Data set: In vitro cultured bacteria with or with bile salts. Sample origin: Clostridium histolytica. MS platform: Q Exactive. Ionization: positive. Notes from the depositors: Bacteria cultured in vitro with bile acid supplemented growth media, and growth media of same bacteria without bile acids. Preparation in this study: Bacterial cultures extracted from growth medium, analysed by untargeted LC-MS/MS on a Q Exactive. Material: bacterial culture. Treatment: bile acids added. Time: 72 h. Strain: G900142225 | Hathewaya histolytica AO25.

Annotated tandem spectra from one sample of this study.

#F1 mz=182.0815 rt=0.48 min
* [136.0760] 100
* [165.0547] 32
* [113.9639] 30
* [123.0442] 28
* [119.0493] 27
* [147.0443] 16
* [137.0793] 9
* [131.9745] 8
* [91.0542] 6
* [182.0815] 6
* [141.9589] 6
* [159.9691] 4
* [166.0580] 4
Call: Best structure, with high confidence: Tyrosine, NC(Cc1ccc(O)cc1)C(=O)O (C9H11NO3, [M+H]+). Class: Carboxylic acids and derivatives. Confidence 0.91.
Chance of each structure for C9H11NO3 [M+H]+: Tyrosine, NC(Cc1ccc(O)cc1)C(=O)O, p=0.91; other, p=0.09

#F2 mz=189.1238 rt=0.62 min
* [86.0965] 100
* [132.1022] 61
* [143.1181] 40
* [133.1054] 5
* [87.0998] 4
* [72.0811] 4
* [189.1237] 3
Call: Assigned ions: 143.1181 C7H15N2O+, 132.1022 C6H14NO2+, 86.0965 C5H12N+. Ion C8H17N2O3+, likely [M+H]+ of C8H16N2O3; structure open. Confidence 0.97.
Chance of each structure for C8H16N2O3 [M+H]+: Gly-Ile, CCC(C)C(NC(=O)CN)C(=O)O, p=0.15; Gly-Leu, CC(C)CC(NC(=O)CN)C(=O)O, p=0.12; other, p=0.73

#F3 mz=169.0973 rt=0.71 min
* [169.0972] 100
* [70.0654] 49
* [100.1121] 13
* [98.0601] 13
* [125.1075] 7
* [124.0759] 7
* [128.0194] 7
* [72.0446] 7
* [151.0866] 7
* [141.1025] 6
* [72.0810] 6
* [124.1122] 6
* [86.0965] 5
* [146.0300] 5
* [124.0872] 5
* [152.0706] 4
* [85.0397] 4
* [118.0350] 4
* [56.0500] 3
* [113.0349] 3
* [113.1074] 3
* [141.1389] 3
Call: The ion is C8H13N2O2+. May be an in-source fragment. Confidence 0.99.

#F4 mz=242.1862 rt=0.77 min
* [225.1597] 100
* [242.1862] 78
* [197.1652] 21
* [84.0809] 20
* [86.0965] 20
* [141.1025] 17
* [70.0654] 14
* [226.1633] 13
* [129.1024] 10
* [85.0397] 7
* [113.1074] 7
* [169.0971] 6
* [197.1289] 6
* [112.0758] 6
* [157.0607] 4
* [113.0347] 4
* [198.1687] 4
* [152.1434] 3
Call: Ion C12H24N3O2+, likely [M+H]+ of C12H23N3O2; structure open. Confidence 0.74.
Chance of each structure for C12H23N3O2 [M+H]+: 3-(4-aminobutyl)-6-(2-methylpropyl)piperazine-2,5-dione, CC(C)CC1NC(=O)C(CCCCN)NC1=O, p=0.40; 3-(4-aminobutyl)-6-[(2S)-butan-2-yl]piperazine-2,5-dione, CCC(C)C1NC(=O)C(CCCCN)NC1=O (in silico), p=0.10; other, p=0.50

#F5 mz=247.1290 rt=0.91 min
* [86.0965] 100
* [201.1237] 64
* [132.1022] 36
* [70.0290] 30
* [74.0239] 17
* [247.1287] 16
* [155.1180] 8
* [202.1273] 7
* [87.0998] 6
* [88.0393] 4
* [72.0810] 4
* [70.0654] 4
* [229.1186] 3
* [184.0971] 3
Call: Assigned ions: 201.1237 C9H17N2O3+, 132.1022 C6H14NO2+, 86.0965 C5H12N+, 70.0290 C3H4NO+. Ion C10H19N2O5+, likely [M+H]+ of C10H18N2O5; structure open. Confidence 0.99.
Chance of each structure for C10H18N2O5 [M+H]+: beta-Aspartylleucine, CC(C)CC(NC(=O)CC(N)C(=O)O)C(=O)O, p=0.43; Asp-Ile, CCC(C)C(NC(=O)C(N)CC(=O)O)C(=O)O, p=0.03; other, p=0.54
